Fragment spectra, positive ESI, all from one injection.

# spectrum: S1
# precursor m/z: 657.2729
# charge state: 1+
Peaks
[195.063,0.824] C8H12NaO4+
[209.079,0.427] C9H14NaO4+
[213.073,0.366] C8H14NaO5+
[281.099,1.000] C12H18NaO6+
[295.115,0.776] C13H20NaO6+
[299.110,0.427] C12H20NaO7+
[381.152,0.619] C17H26NaO8+
[385.147,0.424]
[467.189,0.317] C21H32NaO10+
[657.274,0.975] C29H46NaO15+ (precursor)
END
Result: Ion C29H46NaO15+, likely [M+Na]+ of C29H46O15; structure open. Retention time: 234 s.
Structure candidates for C29H46O15 [M+Na]+, most likely first: COC(=O)CC(C)OC(=O)CC(C)OC(=O)CC(C)OC(=O)CC(C)OC(=O)CC(C)OC(=O)CC(C)OC(=O)CC(C)O (in silico), p=0.18; not listed, p=0.82

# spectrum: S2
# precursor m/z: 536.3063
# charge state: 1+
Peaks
[69.034,1.000] C4H5O+
[83.049,0.562] C5H7O+
[87.044,0.124] C4H7O2+
[101.060,0.273] C5H9O2+
[155.070,0.341] C8H11O3+
[169.086,0.272] C9H13O3+
[173.081,0.106] C8H13O4+
[187.096,0.125] C9H15O4+
[273.133,0.110] C13H21O6+
[305.160,0.111] C14H25O7+
END
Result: Ion C25H46NO11+, likely [M+NH4]+ of C25H42O11; structure open. Class: Carboxylic acids and derivatives. Retention time: 229 s.

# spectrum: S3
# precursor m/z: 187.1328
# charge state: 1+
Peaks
[67.055,0.647] C5H7+
[81.070,0.059] C6H9+
[83.086,0.073] C6H11+
[91.054,0.046] C7H7+ loss of C3H12O3
[95.086,0.076] C7H11+ loss of C3H8O3
[109.101,1.000] C8H13+ loss of C2H6O3
[119.086,0.084] C9H11+ loss of CH8O3
[137.096,0.051] C9H13O+ loss of CH6O2
[155.107,0.083] C9H15O2+ loss of CH4O
[173.117,0.212] C9H17O3+ loss of CH2
END
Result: Ion C10H19O3+, likely [M+H]+ of C10H18O3; structure open. Retention time: 241 s.
Structure candidates for C10H18O3 [M+H]+, most likely first: Methyl 9-oxononanoate, COC(=O)CCCCCCCC=O, p=0.33; not listed, p=0.67

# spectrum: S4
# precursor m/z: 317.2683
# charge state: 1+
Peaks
[57.070,0.677] C4H9+
[67.055,0.414] C5H7+
[69.070,0.862] C5H9+
[71.086,0.724] C5H11+
[81.070,1.000] C6H9+
[83.086,0.877] C6H11+
[95.086,0.909] C7H11+
[97.101,0.816] C7H13+
[109.101,0.613] C8H13+
[123.117,0.393]
END
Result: [M+H]+ of C18H36O4. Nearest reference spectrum 9,10-Dihydroxystearic acid, CCCCCCCCC(O)C(O)CCCCCCCC(=O)O; the fit is partial, so an isomer is as likely. In shorthand, FA 18:0;O2. Branching and double-bond position are not determined by this spectrum. Compound class: Fatty Acyls. Retention time: 248 s.

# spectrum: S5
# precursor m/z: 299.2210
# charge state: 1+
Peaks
[57.070,0.210] C4H9+
[81.070,0.151] C6H9+
[85.065,0.182] C5H9O+
[95.086,0.201] C7H11+
[107.086,0.145] C8H11+
[123.080,0.113] C8H11O+
[135.080,0.110] C9H11O+
[137.096,0.229] C9H13O+
[249.185,0.606] C16H25O2+ loss of CH6O2
[267.195,1.000] C16H27O3+ loss of CH4O
END
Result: Ion C17H31O4+, likely [M+H]+ of C17H30O4; structure open. Retention time: 238 s.

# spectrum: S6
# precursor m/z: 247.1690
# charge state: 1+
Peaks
[91.054,0.178] C7H7+
[107.086,0.314] C8H11+
[119.085,0.171] C9H11+
[124.087,0.822]
[131.086,0.174] C10H11+
[135.081,0.566] C9H11O+
[169.052,0.289]
[178.057,0.161]
[191.143,1.000] C13H19O+ loss of C3H4O
[247.169,0.476] C16H23O2+ (precursor)
END
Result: Ion formula C16H23O2+; adduct and structure open. Retention time: 230 s.

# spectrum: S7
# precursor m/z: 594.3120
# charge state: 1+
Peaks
[69.034,1.000] C4H5O+
[83.049,0.298] C5H7O+
[87.044,0.116] C4H7O2+
[97.065,0.086] C6H9O+
[101.060,0.148] C5H9O2+
[115.075,0.046] C6H11O2+
[155.070,0.257] C8H11O3+
[169.086,0.109] C9H13O3+
[173.081,0.067] C8H13O4+
[183.102,0.043] C10H15O3+
END
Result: Ion C27H48NO13+, likely [M+NH4]+ of C27H44O13; structure open. Class: Carboxylic acids and derivatives. Retention time: 242 s.

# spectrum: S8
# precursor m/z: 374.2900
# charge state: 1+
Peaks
[71.049,1.000] C4H7O+
[81.070,0.633] C6H9+
[93.070,0.516] C7H9+
[107.086,0.729] C8H11+
[159.117,0.560] C12H15+
[173.118,0.780] C9H17O3+
[177.128,0.625] C12H17O+
[187.133,0.601] C10H19O3+
[241.180,0.724] C14H25O3+
[275.200,0.582] C18H27O2+ loss of C2H13NO3
END
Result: Ion C20H40NO5+, likely [M+NH4]+ of C20H36O5; structure open. Retention time: 231 s.

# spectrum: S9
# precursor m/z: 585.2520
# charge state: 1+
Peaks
[195.063,0.366] C8H12NaO4+
[209.079,0.378] C9H14NaO4+
[213.073,0.184] C8H14NaO5+
[281.100,0.238] C12H18NaO6+
[295.115,0.494] C13H20NaO6+
[309.130,0.345] C14H22NaO6+
[381.153,0.179]
[395.167,0.183] C18H28NaO8+
[481.203,0.172] C22H34NaO10+
[585.252,1.000] C26H42NaO13+ (precursor)
END
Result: Ion C26H42NaO13+, likely [M+Na]+ of C26H42O13; structure open. Retention time: 232 s.

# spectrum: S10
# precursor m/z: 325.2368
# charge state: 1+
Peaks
[67.055,0.617] C5H7+
[71.086,0.774] C5H11+
[81.070,1.000] C6H9+
[95.086,0.859] C7H11+
[99.081,0.654] C6H11O+
[107.086,0.608] C8H11+
[109.101,0.811] C8H13+
[121.101,0.743] C9H13+
[149.096,0.632] C10H13O+
[155.107,0.849] C9H15O2+
END
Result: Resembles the [M+H]+ spectrum of FA 18:3;O (m/z 295.2268); the precursor differs by +CH2O. Likely C19H32O4, observed as [M+H]+. The scaffold is a hypothesis. Retention time: 236 s.

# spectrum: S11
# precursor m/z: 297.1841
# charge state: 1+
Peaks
[81.070,0.047] C6H9+
[213.127,0.070] C15H17O+ loss of C5H8O
[226.099,0.058] C15H14O2+•
[227.107,0.214] C15H15O2+ loss of C5H10
[227.141,0.046]
[237.127,0.045] C17H17O+ loss of C3H8O
[255.138,0.112] C17H19O2+ loss of C3H6
[255.174,0.140] C18H23O+ loss of C2H2O
[269.153,0.168] C18H21O2+ loss of C2H4
[297.184,1.000] C20H25O2+ (precursor)
END
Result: Ion formula C20H25O2+; adduct and structure open. Retention time: 241 s.

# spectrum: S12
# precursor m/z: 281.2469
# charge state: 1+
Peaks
[55.055,0.418] C4H7+
[57.070,0.686] C4H9+
[67.055,0.399] C5H7+
[69.070,0.985] C5H9+
[71.086,0.664] C5H11+
[81.070,1.000] C6H9+
[83.086,0.909] C6H11+
[95.086,0.969] C7H11+
[97.101,0.801] C7H13+
[109.101,0.572] C8H13+
END
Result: Ion formula C18H33O2+; adduct and structure open. Retention time: 248 s.

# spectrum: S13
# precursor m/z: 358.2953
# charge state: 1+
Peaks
[67.055,0.597] C5H7+
[81.070,0.998] C6H9+
[85.065,0.467] C5H9O+
[93.070,0.560] C7H9+
[95.086,1.000] C7H11+
[107.086,0.578] C8H11+
[109.101,0.828] C8H13+
[119.086,0.525] C9H11+
[121.101,0.529] C9H13+
[137.096,0.460] C9H13O+
END
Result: Ion C20H40NO4+, likely [M+NH4]+ of C20H36O4; structure open. Retention time: 235 s.

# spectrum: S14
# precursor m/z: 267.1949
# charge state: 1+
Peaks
[71.050,0.502] C4H7O+
[81.070,0.472] C6H9+
[93.070,0.419] C7H9+
[95.086,0.597] C7H11+
[107.086,0.433] C8H11+
[121.101,0.423] C9H13+
[123.080,0.397] C8H11O+
[133.101,0.391] C10H13+
[179.143,0.858] C12H19O+ loss of C4H8O2
[249.185,1.000] C16H25O2+ loss of H2O
END
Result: Ion formula C16H27O3+; adduct and structure open. Retention time: 242 s.

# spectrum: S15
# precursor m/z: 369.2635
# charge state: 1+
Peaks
[67.055,0.344] C5H7+
[69.070,1.000] C5H9+
[71.049,0.330] C4H7O+
[73.065,0.435] C4H9O+
[101.096,0.953] C6H13O+
[109.101,0.872] C8H13+
[137.096,0.332] C9H13O+
[173.117,0.336] C9H17O3+
[319.227,0.533] C20H31O3+ loss of CH6O2
[351.254,0.297] C21H35O4+ loss of H2O
END
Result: Ion formula C21H37O5+; adduct and structure open. Retention time: 230 s.

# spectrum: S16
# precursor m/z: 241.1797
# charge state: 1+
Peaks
[67.055,0.188] C5H7+
[71.049,1.000] C4H7O+
[81.070,0.361] C6H9+
[93.070,0.246] C7H9+
[95.086,0.203] C7H11+
[107.086,0.096] C8H11+
[135.117,0.224] C10H15+
[149.133,0.140] C11H17+ loss of C3H8O3
[159.117,0.224] C12H15+ loss of C2H10O3
[177.128,0.117] C12H17O+ loss of C2H8O2
END
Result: Ion formula C14H25O3+; adduct and structure open. Retention time: 240 s.

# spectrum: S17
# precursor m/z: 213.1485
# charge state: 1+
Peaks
[67.055,0.268] C5H7+
[81.070,0.411] C6H9+
[93.070,0.314] C7H9+
[107.086,0.301] C8H11+
[111.044,1.000] C6H7O2+
[125.060,0.229] C7H9O2+ loss of C5H12O
[135.117,0.387] C10H15+ loss of C2H6O3
[149.133,0.258] C11H17+ loss of CH2O2 + H2O
[163.112,0.290] C11H15O+ loss of CH6O2
[181.122,0.622] C11H17O2+ loss of CH4O
END
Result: Ion C12H21O3+, likely [M+H]+ of C12H20O3; structure open. Retention time: 239 s.

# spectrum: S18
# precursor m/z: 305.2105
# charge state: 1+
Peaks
[57.034,0.802] C3H5O+
[81.070,0.522] C6H9+
[91.054,0.741] C7H7+
[131.086,0.532] C10H11+
[135.080,0.585] C9H11O+
[145.101,0.503] C11H13+
[217.159,0.481] C15H21O+ loss of C4H8O2
[273.185,0.842] C18H25O2+ loss of CH4O
[287.200,0.613] C19H27O2+ loss of H2O
[305.211,1.000] C19H29O3+ (precursor)
END
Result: Ion formula C19H29O3+; adduct and structure open. Retention time: 237 s.

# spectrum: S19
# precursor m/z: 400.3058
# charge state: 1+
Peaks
[69.070,0.873] C5H9+
[91.054,0.447] C7H7+
[101.096,1.000] C6H13O+
[109.101,0.458] C8H13+
[117.070,0.549] C9H9+
[119.086,0.904] C9H11+
[131.086,0.485] C10H11+
[133.101,0.508] C10H13+
[161.096,0.618] C11H13O+
[201.128,0.479] C14H17O+
END
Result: Ion formula C22H42NO5+; adduct and structure open. Retention time: 249 s.

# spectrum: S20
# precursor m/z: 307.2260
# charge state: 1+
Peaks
[81.070,0.476] C6H9+
[93.070,0.287] C7H9+
[95.086,0.286] C7H11+
[105.070,0.299] C8H9+
[107.086,0.530] C8H11+
[119.086,0.320] C9H11+
[133.101,0.288] C10H13+
[145.101,0.242] C11H13+
[147.117,0.262] C11H15+
[275.200,1.000] C18H27O2+ loss of CH4O
END
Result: Ion formula C19H31O3+; adduct and structure open. Retention time: 233 s.

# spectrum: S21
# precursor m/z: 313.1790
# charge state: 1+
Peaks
[67.055,0.106] C5H7+
[71.086,0.114] C5H11+
[81.070,0.164] C6H9+
[93.070,0.130] C7H9+
[95.086,0.152] C7H11+
[271.169,1.000] C18H23O2+ loss of C2H2O
[277.216,0.156]
[295.169,0.098] C20H23O2+ loss of H2O
[295.227,0.109]
[313.178,0.305] C20H25O3+ (precursor)
END
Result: Ion formula C20H25O3+; adduct and structure open. Retention time: 239 s.

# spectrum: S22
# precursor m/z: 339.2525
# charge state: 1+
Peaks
[71.086,0.148] C5H11+
[95.086,0.170] C7H11+
[99.080,0.137] C6H11O+
[123.081,0.172] C8H11O+
[179.143,0.214] C12H19O+
[265.180,0.180] C16H25O3+ loss of C4H10O
[275.236,0.125] C19H31O+ loss of CH2O2 + H2O
[303.231,0.393] C20H31O2+ loss of 2 H2O
[321.242,1.000] C20H33O3+ loss of H2O
[339.251,0.415] C20H35O4+ (precursor)
END
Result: Ion C20H35O4+, likely [M+H]+ of C20H34O4; structure open. Retention time: 238 s.

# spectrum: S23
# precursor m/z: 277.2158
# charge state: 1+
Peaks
[67.055,0.251] C5H7+
[79.054,0.611] C6H7+
[81.070,0.344] C6H9+
[93.070,1.000] C7H9+
[95.086,0.314] C7H11+
[107.086,0.645] C8H11+
[121.101,0.718] C9H13+
[135.117,0.800] C10H15+
[149.133,0.294] C11H17+
[277.216,0.634] C18H29O2+ (precursor)
END
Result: Ion formula C18H29O2+; adduct and structure open. Retention time: 248 s.

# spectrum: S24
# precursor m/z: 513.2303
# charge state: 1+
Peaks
[209.079,0.258] C9H14NaO4+
[213.073,0.108] C8H14NaO5+
[223.094,0.234] C10H16NaO4+
[227.089,0.142] C9H16NaO5+
[309.130,0.375] C14H22NaO6+
[313.125,0.241] C13H22NaO7+
[323.146,0.248] C15H24NaO6+
[327.142,0.080] C14H24NaO7+
[409.184,0.215]
[513.230,1.000] C23H38NaO11+ (precursor)
END
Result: Ion C23H38NaO11+, likely [M+Na]+ of C23H38O11; structure open. Retention time: 229 s.

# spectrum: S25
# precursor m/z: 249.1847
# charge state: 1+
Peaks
[81.070,0.681] C6H9+
[93.070,0.627] C7H9+
[95.086,0.465] C7H11+
[99.081,0.456] C6H11O+
[107.086,0.446] C8H11+
[119.086,0.417] C9H11+
[121.102,0.442] C9H13+
[133.101,0.437] C10H13+
[162.043,0.591]
[249.184,1.000] C16H25O2+ (precursor)
END
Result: Ion formula C16H25O2+; adduct and structure open. Retention time: 244 s.

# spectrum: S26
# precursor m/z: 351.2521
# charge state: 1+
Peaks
[67.055,0.119] C5H7+
[95.086,0.168] C7H11+
[107.086,0.114] C8H11+
[109.101,0.258] C8H13+
[135.081,0.141] C9H11O+
[137.096,0.152] C9H13O+
[173.117,0.216] C9H17O3+
[177.127,0.259] C12H17O+
[319.227,1.000] C20H31O3+ loss of CH4O
[351.253,0.475] C21H35O4+ (precursor)
END
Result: Ion formula C21H35O4+; adduct and structure open. Retention time: 242 s.

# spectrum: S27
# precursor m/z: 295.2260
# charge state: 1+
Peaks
[67.055,0.587] C5H7+
[71.086,0.461] C5H11+
[81.070,0.750] C6H9+
[83.086,0.412] C6H11+
[93.070,0.647] C7H9+
[95.086,0.550] C7H11+
[111.080,0.527] C7H11O+
[133.101,0.409] C10H13+
[277.216,1.000] C18H29O2+ loss of H2O
[295.226,0.464] C18H31O3+ (precursor)
END
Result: Ion formula C18H31O3+; adduct and structure open. Retention time: 234 s.

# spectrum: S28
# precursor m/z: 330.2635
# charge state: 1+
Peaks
[67.055,0.839] C5H7+
[69.070,0.452] C5H9+
[81.070,1.000] C6H9+
[83.086,0.506] C6H11+
[93.070,0.735] C7H9+
[95.086,0.622] C7H11+
[109.101,0.671] C8H13+
[139.112,0.494] C9H15O+
[173.118,0.529] C9H17O3+
[277.216,0.685] C18H29O2+ loss of 2 H2O + NH3
END
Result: Ion formula C18H36NO4+; adduct and structure open. Retention time: 233 s.

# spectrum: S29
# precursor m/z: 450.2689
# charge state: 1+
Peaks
[55.055,0.133] C4H7+
[69.034,0.098] C4H5O+
[83.049,1.000] C5H7O+
[97.065,0.110] C6H9O+
[101.060,0.440] C5H9O2+
[115.075,0.501] C6H11O2+
[129.091,0.107] C7H13O2+
[183.102,0.176] C10H15O3+
[201.112,0.095] C10H17O4+
[215.128,0.092] C11H19O4+
END
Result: Ion C21H40NO9+, likely [M+NH4]+ of C21H36O9; structure open. Class: Carboxylic acids and derivatives. Retention time: 241 s.

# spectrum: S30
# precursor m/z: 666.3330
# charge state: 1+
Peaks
[69.034,1.000] C4H5O+
[83.049,0.185] C5H7O+
[87.044,0.088] C4H7O2+
[101.060,0.077] C5H9O2+
[155.070,0.319] C8H11O3+
[169.086,0.091] C9H13O3+
[173.081,0.051] C8H13O4+
[187.097,0.030]
[241.107,0.026]
[259.117,0.038]
END
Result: Ion C30H52NO15+, likely [M+NH4]+ of C30H48O15; structure open. Retention time: 242 s.

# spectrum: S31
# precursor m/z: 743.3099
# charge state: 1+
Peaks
[195.063,0.707] C8H12NaO4+
[209.079,0.313] C9H14NaO4+
[213.074,0.259] C8H14NaO5+
[281.099,1.000] C12H18NaO6+
[295.115,0.500] C13H20NaO6+
[299.110,0.291] C12H20NaO7+
[367.137,0.360] C16H24NaO8+
[381.153,0.352]
[467.189,0.227] C21H32NaO10+
[743.310,0.361] C33H52NaO17+ (precursor)
END
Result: Ion C33H52NaO17+, likely [M+Na]+ of C33H52O17; structure open. Class: Carboxylic acids and derivatives. Retention time: 245 s.
Structure candidates for C33H52O17 [M+Na]+, most likely first: COC(=O)CC(C)OC(=O)CC(C)OC(=O)CC(C)OC(=O)CC(C)OC(=O)CC(C)OC(=O)CC(C)OC(=O)CC(C)OC(=O)CC(C)O (in silico), p=0.16; not listed, p=0.84

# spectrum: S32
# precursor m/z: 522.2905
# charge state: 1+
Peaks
[55.055,0.084] C4H7+
[69.034,0.602] C4H5O+
[83.049,1.000] C5H7O+
[87.044,0.101] C4H7O2+
[101.060,0.423] C5H9O2+
[115.075,0.140] C6H11O2+
[169.086,0.225] C9H13O3+
[183.102,0.080] C10H15O3+
[187.096,0.098] C9H15O4+
[201.112,0.076] C10H17O4+
END
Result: Ion C24H44NO11+, likely [M+NH4]+ of C24H40O11; structure open. Retention time: 241 s.

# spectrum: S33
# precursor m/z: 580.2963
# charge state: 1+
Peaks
[69.034,1.000] C4H5O+
[83.049,0.225] C5H7O+
[87.044,0.114] C4H7O2+
[101.060,0.112] C5H9O2+
[119.070,0.037]
[155.070,0.286] C8H11O3+
[169.086,0.097] C9H13O3+
[173.081,0.058] C8H13O4+
[187.097,0.033]
[259.117,0.030]
END
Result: Ion C26H46NO13+, likely [M+NH4]+ of C26H42O13; structure open. Retention time: 230 s.

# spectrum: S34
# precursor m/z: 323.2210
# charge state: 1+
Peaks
[57.034,0.213] C3H5O+
[67.055,0.180] C5H7+
[85.065,0.218] C5H9O+
[95.049,0.302] C6H7O+
[109.065,0.239] C7H9O+
[113.060,1.000] C6H9O2+
[133.101,0.181] C10H13+
[135.080,0.250] C9H11O+
[273.185,0.182] C18H25O2+ loss of CH6O2
[291.195,0.212] C18H27O3+ loss of CH4O
END
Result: Ion formula C19H31O4+; adduct and structure open. Retention time: 246 s.

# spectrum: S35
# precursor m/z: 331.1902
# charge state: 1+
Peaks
[55.055,0.560] C4H7+
[67.055,0.273] C5H7+
[69.070,0.294] C5H9+
[81.070,0.315] C6H9+
[83.086,1.000] C6H11+
[93.070,0.207] C7H9+
[95.086,0.253] C7H11+
[109.101,0.268] C8H13+
[285.185,0.211] C19H25O2+ loss of CH2O2
[331.190,0.607] C20H27O4+ (precursor)
END
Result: Ion formula C20H27O4+; adduct and structure open. Retention time: 232 s.

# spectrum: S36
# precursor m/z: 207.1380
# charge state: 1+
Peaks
[67.055,0.198] C5H7+
[79.054,0.393] C6H7+
[81.070,0.180] C6H9+
[84.960,0.323]
[91.054,0.223] C7H7+
[93.070,1.000] C7H9+
[105.070,0.164] C8H9+
[147.117,0.499] C11H15+ loss of C2H4O2
[171.117,0.330] C13H15+ loss of 2 H2O
[207.139,0.310] C13H19O2+ (precursor)
END
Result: Ion formula C13H19O2+; adduct and structure open. Retention time: 246 s.

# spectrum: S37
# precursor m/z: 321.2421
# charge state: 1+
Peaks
[81.070,0.070] C6H9+
[95.086,0.066] C7H11+
[107.086,0.111] C8H11+
[135.080,0.073] C9H11O+
[179.143,0.070] C12H19O+
[191.143,0.132] C13H19O+
[275.237,0.283] C19H31O+ loss of CH2O2
[303.231,1.000] C20H31O2+ loss of H2O
[304.235,0.108]
[321.242,0.101] C20H33O3+ (precursor)
END
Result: Ion formula C20H33O3+; adduct and structure open. Retention time: 230 s.

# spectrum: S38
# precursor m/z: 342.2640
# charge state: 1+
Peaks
[81.070,0.241] C6H9+
[93.070,0.222] C7H9+
[97.101,0.612] C7H13+
[107.086,1.000] C8H11+
[125.096,0.955] C8H13O+
[135.080,0.231] C9H11O+
[147.117,0.298] C11H15+
[203.128,0.993] C10H19O4+
[275.200,0.744] C18H27O2+ loss of CH9NO2
[289.216,0.246] C19H29O2+ loss of 2 H2O + NH3
END
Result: Ion C19H36NO4+, likely [M+NH4]+ of C19H32O4; structure open. Retention time: 247 s.

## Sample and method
Source given for the study: environmental samples
MS platform: Q Exactive
Preparation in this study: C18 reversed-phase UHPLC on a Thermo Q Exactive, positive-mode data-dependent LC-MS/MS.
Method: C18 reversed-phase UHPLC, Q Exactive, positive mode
Title: EMP 500 Metabolomics
MassIVE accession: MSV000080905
